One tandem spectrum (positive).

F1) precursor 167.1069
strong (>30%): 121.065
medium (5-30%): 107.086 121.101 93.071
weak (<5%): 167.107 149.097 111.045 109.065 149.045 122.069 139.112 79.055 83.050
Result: Ion formula C10H15O2+; adduct and structure open. Elutes at 13.2 min.
Fragment ions: 167.107 precursor | 149.097 C10H13O+ loss of H2O | 121.101 C9H13+ loss of CH2O2 | 121.065 C8H9O+ loss of C2H6O | 107.086 C8H11+ loss of C2H4O2 | 93.071 C7H9+ loss of C3H6O2

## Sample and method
Source given for the study: C57BL/6
Mass spectrometer: Q-Exactive
Study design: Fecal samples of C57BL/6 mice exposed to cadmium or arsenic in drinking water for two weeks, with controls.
Run details: method: nanoLC Q-Exactive positive DDA
Dataset: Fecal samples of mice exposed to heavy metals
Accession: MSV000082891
